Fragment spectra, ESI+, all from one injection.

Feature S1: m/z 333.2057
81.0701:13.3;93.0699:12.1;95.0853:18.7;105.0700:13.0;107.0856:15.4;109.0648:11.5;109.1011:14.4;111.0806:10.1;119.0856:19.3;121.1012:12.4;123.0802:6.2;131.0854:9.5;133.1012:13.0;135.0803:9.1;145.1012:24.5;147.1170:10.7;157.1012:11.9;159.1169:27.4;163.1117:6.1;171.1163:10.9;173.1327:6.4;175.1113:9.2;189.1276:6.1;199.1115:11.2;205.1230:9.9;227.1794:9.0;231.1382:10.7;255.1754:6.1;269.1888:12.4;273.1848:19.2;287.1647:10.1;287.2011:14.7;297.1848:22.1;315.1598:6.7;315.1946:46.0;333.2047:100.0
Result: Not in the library, but it fragments like 3,8,12,16-tetramethyl-7,18-dioxatricyclo[13.3.0.06,8]octadeca-2,11,15-trien-17-one (CC1=CCCC2(C)OC2CCC(C)=CC2OC(=O)C(C)=C2CC1) offset by +15.9949 = +O. So [M+H]+ of C20H28O4. The scaffold is a hypothesis. tR 529 s.
Annotated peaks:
  333.2047 = precursor
  315.1946 = C20H27O3+ loss of H2O
  297.1848 = C20H25O2+ loss of 2 H2O
  287.2011 = C19H27O2+ loss of CH2O2
  273.1848 = C18H25O2+ loss of C2H4O2
  227.1794 = C17H23+ loss of C3H6O4
  205.1230 = C13H17O2+ loss of C7H12O2
  199.1115 = C14H15O+ loss of C6H14O3
  189.1276 = C13H17O+ loss of C7H12O3
  175.1113 = C12H15O+ loss of C8H14O3
  173.1327 = C13H17+ loss of C7H12O4
  171.1163 = C13H15+ loss of C7H14O4
  163.1117 = C11H15O+ loss of C9H14O3
  157.1012 = C12H13+ loss of C8H16O4
  147.1170 = C11H15+ loss of C9H14O4
  135.0803 = C9H11O+ loss of C11H18O3
  131.0854 = C10H11+
  123.0802 = C8H11O+
  119.0856 = C9H11+
  111.0806 = C7H11O+
  109.1011 = C8H13+
  109.0648 = C7H9O+
  107.0856 = C8H11+
  105.0700 = C8H9+
  95.0853 = C7H11+
  93.0699 = C7H9+
  81.0701 = C6H9+

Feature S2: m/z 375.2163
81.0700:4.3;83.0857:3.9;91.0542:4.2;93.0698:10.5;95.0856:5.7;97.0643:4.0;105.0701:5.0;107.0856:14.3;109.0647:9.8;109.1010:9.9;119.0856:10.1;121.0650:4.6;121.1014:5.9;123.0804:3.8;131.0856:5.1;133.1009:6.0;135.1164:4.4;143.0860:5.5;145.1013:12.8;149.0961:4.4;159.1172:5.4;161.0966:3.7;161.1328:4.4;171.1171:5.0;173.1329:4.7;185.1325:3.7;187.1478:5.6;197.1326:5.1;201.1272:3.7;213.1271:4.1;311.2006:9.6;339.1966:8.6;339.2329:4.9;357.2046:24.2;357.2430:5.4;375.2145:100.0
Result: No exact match. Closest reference: Gitoxigenin, CC12CCC(O)CC1CCC1C2CCC2(C)C(C3=CC(=O)OC3)C(O)CC12O ([M+H-H2O]+ 373.2373), shifted by +1.9793 (+O -CH2). That gives C22H31O5+. Treat the relationship as a lead only. tR 530 s.
Annotated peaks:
  375.2145 = precursor
  357.2046 = C22H29O4+ loss of H2O
  339.1966 = C22H27O3+ loss of 2 H2O
  311.2006 = C21H27O2+ loss of CH2O2 + H2O
  213.1271 = C15H17O+ loss of C7H14O4
  201.1272 = C14H17O+ loss of C8H14O4
  197.1326 = C15H17+ loss of C7H14O5
  185.1325 = C14H17+ loss of C8H14O5
  173.1329 = C13H17+
  171.1171 = C13H15+
  161.1328 = C12H17+
  161.0966 = C11H13O+
  149.0961 = C10H13O+
  143.0860 = C11H11+
  135.1164 = C10H15+
  131.0856 = C10H11+
  123.0804 = C8H11O+
  121.0650 = C8H9O+
  119.0856 = C9H11+
  109.1010 = C8H13+
  109.0647 = C7H9O+
  107.0856 = C8H11+
  105.0701 = C8H9+
  97.0643 = C6H9O+
  95.0856 = C7H11+
  93.0698 = C7H9+
  91.0542 = C7H7+
  81.0700 = C6H9+

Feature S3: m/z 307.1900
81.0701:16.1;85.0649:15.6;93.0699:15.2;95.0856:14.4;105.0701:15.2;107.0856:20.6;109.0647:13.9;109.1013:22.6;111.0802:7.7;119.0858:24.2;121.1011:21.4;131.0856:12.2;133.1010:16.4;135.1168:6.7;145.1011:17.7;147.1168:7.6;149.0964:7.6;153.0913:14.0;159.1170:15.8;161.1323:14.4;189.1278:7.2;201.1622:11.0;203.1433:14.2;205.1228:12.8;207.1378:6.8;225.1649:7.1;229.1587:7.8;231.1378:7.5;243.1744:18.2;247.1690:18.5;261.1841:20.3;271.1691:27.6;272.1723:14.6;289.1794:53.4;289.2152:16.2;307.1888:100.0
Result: Ion formula C18H27O4+; adduct and structure open. (p = 1.00). tR 531 s.
Annotated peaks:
  307.1888 = precursor
  289.1794 = C18H25O3+ loss of H2O
  271.1691 = C18H23O2+ loss of 2 H2O
  261.1841 = C17H25O2+ loss of CH2O2
  247.1690 = C16H23O2+ loss of C2H4O2
  243.1744 = C17H23O+ loss of CH2O2 + H2O
  231.1378 = C15H19O2+ loss of C3H8O2
  229.1587 = C16H21O+ loss of C2H6O3
  207.1378 = C13H19O2+ loss of C5H8O2
  205.1228 = C13H17O2+ loss of C5H10O2
  203.1433 = C14H19O+ loss of C4H8O3
  189.1278 = C13H17O+ loss of C5H10O3
  161.1323 = C12H17+ loss of C6H10O4
  153.0913 = C9H13O2+ loss of C9H14O2
  149.0964 = C10H13O+ loss of C8H14O3
  147.1168 = C11H15+ loss of C7H12O4
  135.1168 = C10H15+ loss of C8H12O4
  131.0856 = C10H11+ loss of C8H16O4
  119.0858 = C9H11+ loss of C9H16O4
  111.0802 = C7H11O+ loss of C11H16O3
  109.1013 = C8H13+ loss of C10H14O4
  109.0647 = C7H9O+ loss of C11H18O3
  107.0856 = C8H11+
  105.0701 = C8H9+
  95.0856 = C7H11+
  93.0699 = C7H9+
  85.0649 = C5H9O+
  81.0701 = C6H9+

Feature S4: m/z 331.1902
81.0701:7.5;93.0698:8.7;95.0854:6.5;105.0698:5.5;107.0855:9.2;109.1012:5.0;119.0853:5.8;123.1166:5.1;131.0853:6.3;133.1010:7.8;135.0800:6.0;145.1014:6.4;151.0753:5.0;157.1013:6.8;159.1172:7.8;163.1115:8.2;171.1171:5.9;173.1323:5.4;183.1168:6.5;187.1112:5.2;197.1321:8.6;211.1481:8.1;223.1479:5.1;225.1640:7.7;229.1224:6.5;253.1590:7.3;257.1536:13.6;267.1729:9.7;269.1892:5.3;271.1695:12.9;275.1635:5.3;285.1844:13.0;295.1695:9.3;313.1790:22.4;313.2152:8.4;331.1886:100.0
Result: Ion formula C20H27O4+; adduct and structure open. (p = 1.00). tR 533 s.
Annotated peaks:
  331.1886 = precursor
  313.1790 = C20H25O3+ loss of H2O
  295.1695 = C20H23O2+ loss of 2 H2O
  285.1844 = C19H25O2+ loss of CH2O2
  275.1635 = C17H23O3+ loss of C3H4O
  271.1695 = C18H23O2+ loss of C2H4O2
  269.1892 = C19H25O+ loss of CH2O3
  257.1536 = C17H21O2+ loss of C3H6O2
  253.1590 = C18H21O+ loss of C2H6O3
  229.1224 = C15H17O2+ loss of C5H10O2
  225.1640 = C17H21+ loss of C3H6O4
  223.1479 = C17H19+ loss of C3H8O4
  211.1481 = C16H19+ loss of C4H8O4
  197.1321 = C15H17+ loss of C5H10O4
  187.1112 = C13H15O+ loss of C7H12O3
  183.1168 = C14H15+ loss of C6H12O4
  173.1323 = C13H17+ loss of C7H10O4
  171.1171 = C13H15+ loss of C7H12O4
  163.1115 = C11H15O+ loss of C9H12O3
  157.1013 = C12H13+ loss of C8H14O4
  151.0753 = C9H11O2+ loss of C11H16O2
  135.0800 = C9H11O+ loss of C11H16O3
  131.0853 = C10H11+
  123.1166 = C9H15+
  119.0853 = C9H11+
  109.1012 = C8H13+
  107.0855 = C8H11+
  105.0698 = C8H9+
  95.0854 = C7H11+
  93.0698 = C7H9+
  81.0701 = C6H9+

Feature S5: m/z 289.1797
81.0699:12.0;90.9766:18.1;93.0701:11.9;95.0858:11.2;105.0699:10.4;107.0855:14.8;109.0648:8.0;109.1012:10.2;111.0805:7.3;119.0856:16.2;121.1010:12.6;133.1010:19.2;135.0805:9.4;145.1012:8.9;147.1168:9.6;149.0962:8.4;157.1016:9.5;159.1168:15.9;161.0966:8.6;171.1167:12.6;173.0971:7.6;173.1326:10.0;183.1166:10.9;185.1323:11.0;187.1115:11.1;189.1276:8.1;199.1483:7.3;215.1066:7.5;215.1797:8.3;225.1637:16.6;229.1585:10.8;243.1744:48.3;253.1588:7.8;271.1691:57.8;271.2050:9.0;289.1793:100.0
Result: Ion formula C18H25O3+; adduct and structure open. (p = 0.99). tR 534 s.
Annotated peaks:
  289.1793 = precursor
  271.1691 = C18H23O2+ loss of H2O
  253.1588 = C18H21O+ loss of 2 H2O
  243.1744 = C17H23O+ loss of CH2O2
  229.1585 = C16H21O+ loss of C2H4O2
  225.1637 = C17H21+ loss of CH2O2 + H2O
  215.1797 = C16H23+ loss of C2H2O3
  215.1066 = C14H15O2+ loss of C4H10O
  199.1483 = C15H19+ loss of C3H6O3
  189.1276 = C13H17O+ loss of C5H8O2
  187.1115 = C13H15O+ loss of C5H10O2
  185.1323 = C14H17+ loss of C4H8O3
  183.1166 = C14H15+ loss of C4H10O3
  173.1326 = C13H17+ loss of C5H8O3
  173.0971 = C12H13O+ loss of C6H12O2
  171.1167 = C13H15+ loss of C5H10O3
  161.0966 = C11H13O+ loss of C7H12O2
  157.1016 = C12H13+ loss of C6H12O3
  149.0962 = C10H13O+ loss of C8H12O2
  147.1168 = C11H15+ loss of C7H10O3
  135.0805 = C9H11O+ loss of C9H14O2
  119.0856 = C9H11+ loss of C9H14O3
  111.0805 = C7H11O+ loss of C11H14O2
  109.1012 = C8H13+ loss of C10H12O3
  109.0648 = C7H9O+ loss of C11H16O2
  107.0855 = C8H11+ loss of C10H14O3
  105.0699 = C8H9+ loss of C10H16O3
  95.0858 = C7H11+ loss of C11H14O3
  93.0701 = C7H9+ loss of C11H16O3
  81.0699 = C6H9+

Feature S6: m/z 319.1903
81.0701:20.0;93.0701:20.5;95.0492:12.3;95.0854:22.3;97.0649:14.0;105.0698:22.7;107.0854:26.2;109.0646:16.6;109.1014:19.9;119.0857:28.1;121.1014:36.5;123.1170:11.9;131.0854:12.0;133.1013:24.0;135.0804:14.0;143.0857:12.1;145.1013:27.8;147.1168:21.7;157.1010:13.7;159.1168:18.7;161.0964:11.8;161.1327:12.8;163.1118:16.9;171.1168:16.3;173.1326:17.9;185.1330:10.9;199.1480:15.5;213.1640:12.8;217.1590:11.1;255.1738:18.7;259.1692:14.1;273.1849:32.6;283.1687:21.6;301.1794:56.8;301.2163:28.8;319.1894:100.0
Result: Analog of (5alpha)-Estrane-3,17-dione (CC12CCC3C4CCC(=O)CC4CCC3C1CCC2=O); mass difference +43.9898, +CO2. That gives C19H26O4 ([M+H]+). The formula is firmer than the structure. tR 536 s.
Annotated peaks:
  319.1894 = precursor
  301.1794 = C19H25O3+ loss of H2O
  283.1687 = C19H23O2+ loss of 2 H2O
  259.1692 = C17H23O2+ loss of C2H4O2
  213.1640 = C16H21+ loss of C3H6O4
  199.1480 = C15H19+ loss of C4H8O4
  185.1330 = C14H17+ loss of C5H10O4
  173.1326 = C13H17+ loss of C6H10O4
  171.1168 = C13H15+ loss of C6H12O4
  163.1118 = C11H15O+ loss of C8H12O3
  161.1327 = C12H17+ loss of C7H10O4
  161.0964 = C11H13O+ loss of C8H14O3
  157.1010 = C12H13+ loss of C7H14O4
  147.1168 = C11H15+ loss of C8H12O4
  143.0857 = C11H11+ loss of C8H16O4
  131.0854 = C10H11+ loss of C9H16O4
  119.0857 = C9H11+
  109.1014 = C8H13+
  107.0854 = C8H11+
  105.0698 = C8H9+
  97.0649 = C6H9O+
  95.0854 = C7H11+
  93.0701 = C7H9+
  81.0701 = C6H9+

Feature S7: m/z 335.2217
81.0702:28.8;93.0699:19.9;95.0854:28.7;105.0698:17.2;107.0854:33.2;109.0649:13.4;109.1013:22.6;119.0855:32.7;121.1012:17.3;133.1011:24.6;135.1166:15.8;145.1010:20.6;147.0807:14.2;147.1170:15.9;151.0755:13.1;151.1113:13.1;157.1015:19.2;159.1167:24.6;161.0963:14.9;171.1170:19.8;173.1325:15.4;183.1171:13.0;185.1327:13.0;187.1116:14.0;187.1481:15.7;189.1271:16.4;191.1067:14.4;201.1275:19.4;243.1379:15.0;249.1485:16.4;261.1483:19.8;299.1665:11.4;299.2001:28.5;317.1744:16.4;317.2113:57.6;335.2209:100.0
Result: Ion formula C20H31O4+; adduct and structure open. (p = 0.99). tR 538 s.
Annotated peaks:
  335.2209 = precursor
  317.2113 = C20H29O3+ loss of H2O
  299.2001 = C20H27O2+ loss of 2 H2O
  261.1483 = C16H21O3+ loss of C4H10O
  249.1485 = C15H21O3+ loss of C5H10O
  201.1275 = C14H17O+ loss of C6H14O3
  191.1067 = C12H15O2+ loss of C8H16O2
  189.1271 = C13H17O+ loss of C7H14O3
  187.1481 = C14H19+ loss of C6H12O4
  187.1116 = C13H15O+ loss of C7H16O3
  185.1327 = C14H17+ loss of C6H14O4
  183.1171 = C14H15+ loss of C6H16O4
  173.1325 = C13H17+ loss of C7H14O4
  171.1170 = C13H15+ loss of C7H16O4
  161.0963 = C11H13O+ loss of C9H18O3
  157.1015 = C12H13+ loss of C8H18O4
  151.1113 = C10H15O+ loss of C10H16O3
  151.0755 = C9H11O2+ loss of C11H20O2
  147.1170 = C11H15+ loss of C9H16O4
  147.0807 = C10H11O+ loss of C10H20O3
  135.1166 = C10H15+
  119.0855 = C9H11+
  109.1013 = C8H13+
  109.0649 = C7H9O+
  107.0854 = C8H11+
  105.0698 = C8H9+
  95.0854 = C7H11+
  93.0699 = C7H9+
  81.0702 = C6H9+

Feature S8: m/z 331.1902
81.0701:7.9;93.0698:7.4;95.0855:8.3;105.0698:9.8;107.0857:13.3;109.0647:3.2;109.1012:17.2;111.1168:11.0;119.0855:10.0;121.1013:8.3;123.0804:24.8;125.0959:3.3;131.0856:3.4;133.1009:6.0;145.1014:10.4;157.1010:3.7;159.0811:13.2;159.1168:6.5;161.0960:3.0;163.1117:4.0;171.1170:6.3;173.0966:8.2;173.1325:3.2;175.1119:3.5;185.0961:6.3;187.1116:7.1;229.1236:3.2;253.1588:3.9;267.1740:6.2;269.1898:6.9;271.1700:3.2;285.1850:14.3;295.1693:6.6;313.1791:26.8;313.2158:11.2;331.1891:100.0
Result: Ion formula C20H27O4+; adduct and structure open. (p = 1.00). tR 539 s.
Annotated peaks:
  331.1891 = precursor
  313.1791 = C20H25O3+ loss of H2O
  295.1693 = C20H23O2+ loss of 2 H2O
  285.1850 = C19H25O2+ loss of CH2O2
  271.1700 = C18H23O2+ loss of C2H4O2
  269.1898 = C19H25O+ loss of CH2O3
  267.1740 = C19H23O+ loss of CH2O2 + H2O
  253.1588 = C18H21O+ loss of C2H6O3
  187.1116 = C13H15O+ loss of C7H12O3
  185.0961 = C13H13O+ loss of C7H14O3
  175.1119 = C12H15O+ loss of C8H12O3
  173.1325 = C13H17+ loss of C7H10O4
  173.0966 = C12H13O+ loss of C8H14O3
  171.1170 = C13H15+ loss of C7H12O4
  163.1117 = C11H15O+ loss of C9H12O3
  161.0960 = C11H13O+ loss of C9H14O3
  159.0811 = C11H11O+ loss of C9H16O3
  157.1010 = C12H13+ loss of C8H14O4
  131.0856 = C10H11+
  125.0959 = C8H13O+
  123.0804 = C8H11O+
  119.0855 = C9H11+
  111.1168 = C8H15+
  109.1012 = C8H13+
  109.0647 = C7H9O+
  107.0857 = C8H11+
  105.0698 = C8H9+
  95.0855 = C7H11+
  93.0698 = C7H9+
  81.0701 = C6H9+

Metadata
Source given for the study: environmental samples
Instrument: Q Exactive
Preparation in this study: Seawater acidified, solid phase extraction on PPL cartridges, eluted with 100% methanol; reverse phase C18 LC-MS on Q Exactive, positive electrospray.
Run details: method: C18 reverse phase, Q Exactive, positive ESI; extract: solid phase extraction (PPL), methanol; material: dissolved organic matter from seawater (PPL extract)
Study: Lab ETNP 2017 and 2018
MassIVE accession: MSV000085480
